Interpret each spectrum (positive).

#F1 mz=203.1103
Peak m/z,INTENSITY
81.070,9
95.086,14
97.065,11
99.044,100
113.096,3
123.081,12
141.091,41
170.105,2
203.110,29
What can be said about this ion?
Best ion formula, uncertain: C10H19O2S+. Confidence 0.82. RT = 1.2 min.
Peaks:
  203.110 C10H19O2S+ (precursor)
  141.091 C8H13O2+ (loss of C2H6S)
  123.081 C8H11O+ (loss of C2H8OS)
  99.044 C5H7O2+
  97.065 C6H9O+
  95.086 C7H11+
  81.070 C6H9+

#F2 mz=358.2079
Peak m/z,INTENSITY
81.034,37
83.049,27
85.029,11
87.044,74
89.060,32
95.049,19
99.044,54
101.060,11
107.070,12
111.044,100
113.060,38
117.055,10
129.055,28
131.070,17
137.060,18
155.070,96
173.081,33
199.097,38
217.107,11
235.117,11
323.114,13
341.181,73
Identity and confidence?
Ion C14H32NO9+, likely [M+NH4]+ of C14H28O9; structure open. Confidence 0.98. RT = 2.1 min.
Peaks:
  341.181 C14H29O9+ (loss of NH3)
  173.081 C8H13O4+
  155.070 C8H11O3+
  137.060 C8H9O2+
  131.070 C6H11O3+
  129.055 C6H9O3+
  117.055 C5H9O3+
  113.060 C6H9O2+
  111.044 C6H7O2+
  107.070 C4H11O3+
  101.060 C5H9O2+
  99.044 C5H7O2+
  95.049 C6H7O+
  89.060 C4H9O2+
  87.044 C4H7O2+
  85.029 C4H5O2+
  83.049 C5H7O+
  81.034 C5H5O+

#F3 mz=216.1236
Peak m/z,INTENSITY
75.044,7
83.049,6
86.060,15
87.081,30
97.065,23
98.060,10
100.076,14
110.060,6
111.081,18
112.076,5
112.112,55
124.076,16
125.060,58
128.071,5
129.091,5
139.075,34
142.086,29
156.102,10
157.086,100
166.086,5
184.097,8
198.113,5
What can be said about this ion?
Unknown. RT = 2.7 min

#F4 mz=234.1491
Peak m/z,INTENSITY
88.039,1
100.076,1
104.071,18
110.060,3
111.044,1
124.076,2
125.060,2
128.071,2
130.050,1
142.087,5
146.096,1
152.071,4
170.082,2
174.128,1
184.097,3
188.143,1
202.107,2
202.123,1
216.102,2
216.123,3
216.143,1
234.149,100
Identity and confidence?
Composition C14H20NO2+; not identified further. Confidence 0.99. RT = 3.0 min.
Peaks:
  234.149 C14H20NO2+ (precursor)
  202.123 C13H16NO+ (loss of CH4O)
  188.143 C13H18N+ (loss of CH2O2)
  174.128 C12H16N+ (loss of C2H4O2)
  152.071 C8H10NO2+ (loss of C6H10)
  146.096 C10H12N+ (loss of C4H8O2)
  142.087 C7H12NO2+ (loss of C7H8)
  128.071 C6H10NO2+
  125.060 C7H9O2+
  124.076 C7H10NO+
  111.044 C6H7O2+
  110.060 C6H8NO+
  104.071 C4H10NO2+
  100.076 C5H10NO+
  88.039 C3H6NO2+

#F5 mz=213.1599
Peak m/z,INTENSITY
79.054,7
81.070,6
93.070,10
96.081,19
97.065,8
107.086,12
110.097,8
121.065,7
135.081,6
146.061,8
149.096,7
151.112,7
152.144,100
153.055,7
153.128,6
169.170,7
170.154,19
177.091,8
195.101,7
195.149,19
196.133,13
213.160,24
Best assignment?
Composition C11H21N2O2+; not identified further. Confidence 0.99. RT = 3.3 min.
Peaks:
  213.160 C11H21N2O2+ (precursor)
  196.133 C11H18NO2+ (loss of NH3)
  195.149 C11H19N2O+ (loss of H2O)
  170.154 C10H20NO+ (loss of HNCO)
  169.170 C10H21N2+ (loss of CO2)
  153.128 C10H17O+ (loss of CH4N2O)
  152.144 C10H18N+ (loss of CH3NO2)
  151.112 C10H15O+ (loss of CH6N2O)
  149.096 C10H13O+ (loss of CH8N2O)
  135.081 C9H11O+ (loss of C2H10N2O)
  121.065 C8H9O+ (loss of C3H12N2O)
  110.097 C7H12N+
  107.086 C8H11+
  97.065 C6H9O+
  96.081 C6H10N+
  93.070 C7H9+
  81.070 C6H9+
  79.054 C6H7+

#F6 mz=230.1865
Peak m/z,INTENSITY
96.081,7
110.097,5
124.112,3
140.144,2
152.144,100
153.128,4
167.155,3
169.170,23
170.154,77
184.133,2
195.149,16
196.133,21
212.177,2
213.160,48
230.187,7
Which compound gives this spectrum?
Composition C11H24N3O2+; not identified further. Confidence 0.99. RT = 3.3 min.
Peaks:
  230.187 C11H24N3O2+ (precursor)
  213.160 C11H21N2O2+ (loss of NH3)
  195.149 C11H19N2O+ (loss of H2O + NH3)
  170.154 C10H20NO+ (loss of CH4N2O)
  169.170 C10H21N2+ (loss of CH3NO2)
  153.128 C10H17O+ (loss of CH7N3O)
  152.144 C10H18N+ (loss of CH6N2O2)
  110.097 C7H12N+
  96.081 C6H10N+

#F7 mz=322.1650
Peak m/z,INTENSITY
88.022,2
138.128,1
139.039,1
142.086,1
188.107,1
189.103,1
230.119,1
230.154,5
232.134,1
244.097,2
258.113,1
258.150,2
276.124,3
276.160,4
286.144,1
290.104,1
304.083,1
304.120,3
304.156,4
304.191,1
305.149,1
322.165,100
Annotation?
Ion C17H24NO5+, likely [M+H]+ of C17H23NO5; structure open. Confidence 0.87. RT = 3.3 min.
Peaks:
  322.165 C17H24NO5+ (precursor)
  304.156 C17H22NO4+ (loss of H2O)
  286.144 C17H20NO3+ (loss of 2 H2O)
  276.160 C16H22NO3+ (loss of CH2O2)
  276.124 C15H18NO4+ (loss of C2H6O)
  258.150 C16H20NO2+ (loss of CH2O2 + H2O)
  258.113 C15H16NO3+ (loss of C2H8O2)
  244.097 C14H14NO3+ (loss of C3H10O2)
  232.134 C14H18NO2+ (loss of C3H6O3)
  230.154 C15H20NO+ (loss of C2H4O4)
  188.107 C12H14NO+
  142.086 C7H12NO2+
  139.039 C7H7O3+
  138.128 C9H16N+

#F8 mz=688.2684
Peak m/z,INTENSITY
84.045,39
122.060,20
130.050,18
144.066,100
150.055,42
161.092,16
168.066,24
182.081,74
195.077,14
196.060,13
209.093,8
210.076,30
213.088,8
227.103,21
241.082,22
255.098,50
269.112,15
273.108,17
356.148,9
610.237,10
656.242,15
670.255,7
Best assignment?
Ion C28H42N5O15+, likely [M+H]+ of C28H41N5O15; structure open. Confidence 0.90. RT = 3.4 min.
Peaks:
  656.242 C27H38N5O14+ (loss of CH4O)
  610.237 C26H36N5O12+ (loss of C2H6O3)
  273.108 C11H17N2O6+
  269.112 C10H15N5O4+•
  255.098 C11H15N2O5+
  241.082 C10H13N2O5+
  227.103 C10H15N2O4+
  213.088 C9H13N2O4+
  210.076 C10H12NO4+
  209.093 C10H13N2O3+
  196.060 C9H10NO4+
  195.077 C9H11N2O3+
  182.081 C9H12NO3+
  168.066 C8H10NO3+
  161.092 C6H13N2O3+
  150.055 C8H8NO2+
  144.066 C6H10NO3+
  130.050 C5H8NO3+
  122.060 C7H8NO+
  84.045 C4H6NO+

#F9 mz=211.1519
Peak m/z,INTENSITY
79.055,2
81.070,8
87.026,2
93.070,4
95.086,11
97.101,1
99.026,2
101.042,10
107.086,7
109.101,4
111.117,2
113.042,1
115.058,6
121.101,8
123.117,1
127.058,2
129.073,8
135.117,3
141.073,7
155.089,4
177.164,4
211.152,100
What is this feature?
Composition C13H23S+; not identified further. Confidence 0.99. RT = 3.4 min.
Peaks:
  211.152 C13H23S+ (precursor)
  177.164 C13H21+ (loss of H2S)
  155.089 C9H15S+ (loss of C4H8)
  141.073 C8H13S+ (loss of C5H10)
  135.117 C10H15+ (loss of C3H8S)
  129.073 C7H13S+ (loss of C6H10)
  127.058 C7H11S+ (loss of C6H12)
  123.117 C9H15+ (loss of C4H8S)
  121.101 C9H13+ (loss of C4H10S)
  115.058 C6H11S+ (loss of C7H12)
  113.042 C6H9S+ (loss of C7H14)
  111.117 C8H15+
  109.101 C8H13+
  107.086 C8H11+
  101.042 C5H9S+
  99.026 C5H7S+
  97.101 C7H13+
  95.086 C7H11+
  93.070 C7H9+
  87.026 C4H7S+
  81.070 C6H9+
  79.055 C6H7+

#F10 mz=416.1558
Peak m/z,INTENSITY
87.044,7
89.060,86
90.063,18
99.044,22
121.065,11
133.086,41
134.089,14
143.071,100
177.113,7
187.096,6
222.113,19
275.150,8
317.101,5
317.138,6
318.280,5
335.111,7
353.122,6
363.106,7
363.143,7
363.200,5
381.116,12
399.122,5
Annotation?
Ion C18H26NO10+, likely [M+NH4]+ of C18H22O10; structure open. Confidence 0.90. RT = 3.8 min.
Peaks:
  222.113 C12H16NO3+
  187.096 C9H15O4+
  177.113 C8H17O4+
  143.071 C7H11O3+
  133.086 C6H13O3+
  121.065 C8H9O+
  99.044 C5H7O2+
  89.060 C4H9O2+
  87.044 C4H7O2+

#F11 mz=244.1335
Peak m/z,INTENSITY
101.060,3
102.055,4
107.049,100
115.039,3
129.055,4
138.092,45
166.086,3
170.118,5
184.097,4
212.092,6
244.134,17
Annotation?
Ion C15H18NO2+, likely [M+H]+ of C15H17NO2; structure open. Confidence 0.93. RT = 3.9 min.
Chance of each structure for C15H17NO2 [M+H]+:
  2-[[(2-hydroxyphenyl)methyl-methylamino]methyl]phenol, CN(Cc1ccccc1O)Cc1ccccc1O: 27%
  none of these: 73%
Peaks:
  244.134 C15H18NO2+ (precursor)
  138.092 C8H12NO+
  107.049 C7H7O+
  102.055 C4H8NO2+

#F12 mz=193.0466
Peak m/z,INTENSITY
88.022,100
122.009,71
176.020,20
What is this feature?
Composition C6H13N2OS2+; not identified further. Class: Carboxylic acids and derivatives. Confidence 1.00. RT = 3.9 min.
Peaks:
  176.020 C6H10NOS2+ (loss of NH3)
  122.009 C3H8NS2+ (loss of C3H5NO)
  88.022 C3H6NS+

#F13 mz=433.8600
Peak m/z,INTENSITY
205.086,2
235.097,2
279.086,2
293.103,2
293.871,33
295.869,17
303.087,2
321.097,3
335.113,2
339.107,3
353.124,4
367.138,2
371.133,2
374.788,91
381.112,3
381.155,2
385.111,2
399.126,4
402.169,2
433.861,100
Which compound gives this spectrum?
No confident match or formula. RT = 4.2 min

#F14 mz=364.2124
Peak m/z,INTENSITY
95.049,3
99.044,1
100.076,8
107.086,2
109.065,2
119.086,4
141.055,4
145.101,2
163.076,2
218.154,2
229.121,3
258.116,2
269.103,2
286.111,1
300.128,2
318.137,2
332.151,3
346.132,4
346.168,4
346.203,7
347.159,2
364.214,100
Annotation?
Composition C20H30NO5+; not identified further. Confidence 0.97. RT = 4.3 min.
Peaks:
  364.214 C20H30NO5+ (precursor)
  218.154 C14H20NO+
  163.076 C10H11O2+
  145.101 C11H13+
  141.055 C7H9O3+
  119.086 C9H11+
  109.065 C7H9O+
  107.086 C8H11+
  100.076 C5H10NO+
  99.044 C5H7O2+
  95.049 C6H7O+

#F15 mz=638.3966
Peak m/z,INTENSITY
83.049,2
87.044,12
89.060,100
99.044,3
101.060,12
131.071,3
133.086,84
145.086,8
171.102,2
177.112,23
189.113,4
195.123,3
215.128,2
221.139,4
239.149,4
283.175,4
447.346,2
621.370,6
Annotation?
Ion C27H60NO15+, likely [M+NH4]+ of C27H56O15; structure open. Class: Glycerolipids. Confidence 0.96. RT = 4.3 min.
Chance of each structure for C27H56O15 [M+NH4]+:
  OCCOCCOCCOCCOCCOCCOCCOCCOCCOCCOCCOCOCCOCCO: 11%
  OCCOCCOCCOCCOCCOCCOCC(O)COCCOCCOCCOCCOCCOCCO (in silico): 10%
  none of these: 79%
Peaks:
  621.370 C27H57O15+ (loss of NH3)
  239.149 C10H23O6+
  177.112 C8H17O4+
  145.086 C7H13O3+
  133.086 C6H13O3+
  101.060 C5H9O2+
  89.060 C4H9O2+
  87.044 C4H7O2+

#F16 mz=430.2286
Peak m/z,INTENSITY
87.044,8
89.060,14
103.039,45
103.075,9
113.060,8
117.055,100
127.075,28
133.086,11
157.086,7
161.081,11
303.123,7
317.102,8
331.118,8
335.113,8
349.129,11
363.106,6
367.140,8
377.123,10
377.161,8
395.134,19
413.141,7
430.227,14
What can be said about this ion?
Ion C17H36NO11+, likely [M+NH4]+ of C17H32O11; structure open. Class: Carboxylic acids and derivatives. Confidence 0.98. RT = 4.5 min.
Chance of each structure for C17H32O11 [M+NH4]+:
  COC(=O)COCCOCCOCCOCCOCCOCCOCC(=O)O: 44%
  none of these: 56%
Peaks:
  430.227 C17H36NO11+ (precursor)
  161.081 C7H13O4+
  157.086 C8H13O3+
  133.086 C6H13O3+
  127.075 C7H11O2+
  117.055 C5H9O3+
  113.060 C6H9O2+
  103.075 C5H11O2+
  103.039 C4H7O3+
  89.060 C4H9O2+
  87.044 C4H7O2+

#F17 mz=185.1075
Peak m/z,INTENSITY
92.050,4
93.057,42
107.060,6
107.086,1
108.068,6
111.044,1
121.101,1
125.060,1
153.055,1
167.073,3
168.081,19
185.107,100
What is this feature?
Composition C12H13N2+; not identified further. Confidence 0.99. RT = 4.5 min.
Peaks:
  185.107 C12H13N2+ (precursor)
  168.081 C12H10N+ (loss of NH3)
  108.068 C6H8N2+•
  107.060 C6H7N2+ (loss of C6H6)
  93.057 C6H7N+•
  92.050 C6H6N+ (loss of C6H7N)

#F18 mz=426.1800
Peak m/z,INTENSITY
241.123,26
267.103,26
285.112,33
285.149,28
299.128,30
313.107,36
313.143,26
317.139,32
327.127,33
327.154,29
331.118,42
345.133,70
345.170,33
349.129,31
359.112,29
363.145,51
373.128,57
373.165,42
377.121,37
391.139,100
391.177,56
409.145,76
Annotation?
Unassigned. RT = 5.1 min

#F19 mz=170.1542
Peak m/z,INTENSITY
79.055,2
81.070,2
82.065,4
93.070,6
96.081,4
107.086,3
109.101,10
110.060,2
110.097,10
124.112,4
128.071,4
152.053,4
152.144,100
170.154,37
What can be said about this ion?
Composition C10H20NO+; not identified further. Confidence 0.98. RT = 5.5 min.
Peaks:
  170.154 C10H20NO+ (precursor)
  152.144 C10H18N+ (loss of H2O)
  124.112 C8H14N+ (loss of C2H6O)
  110.097 C7H12N+ (loss of C3H8O)
  109.101 C8H13+ (loss of C2H7NO)
  93.070 C7H9+ (loss of C3H11NO)

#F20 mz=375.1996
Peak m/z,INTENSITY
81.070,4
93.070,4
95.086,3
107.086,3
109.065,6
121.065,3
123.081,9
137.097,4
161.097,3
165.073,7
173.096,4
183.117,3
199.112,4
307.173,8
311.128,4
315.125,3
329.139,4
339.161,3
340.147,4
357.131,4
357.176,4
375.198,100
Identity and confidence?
Ion C16H32NaO8+, likely [M+Na]+ of C16H32O8; structure open. This ion alone may not settle the call. Confidence 0.91. RT = 5.5 min.
Peaks:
  375.198 C16H32NaO8+ (precursor)
  199.112 C14H15O+
  183.117 C14H15+
  173.096 C12H13O+
  161.097 C11H13O+
  137.097 C9H13O+
  123.081 C8H11O+
  121.065 C8H9O+
  109.065 C7H9O+
  107.086 C8H11+
  95.086 C7H11+
  93.070 C7H9+
  81.070 C6H9+

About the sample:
Source given for the study: environmental samples
Mass spectrometer: Q Exactive
Material: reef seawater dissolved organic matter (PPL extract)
Extract: solid-phase extraction (PPL)
Setting: coral reef, Moorea
Title: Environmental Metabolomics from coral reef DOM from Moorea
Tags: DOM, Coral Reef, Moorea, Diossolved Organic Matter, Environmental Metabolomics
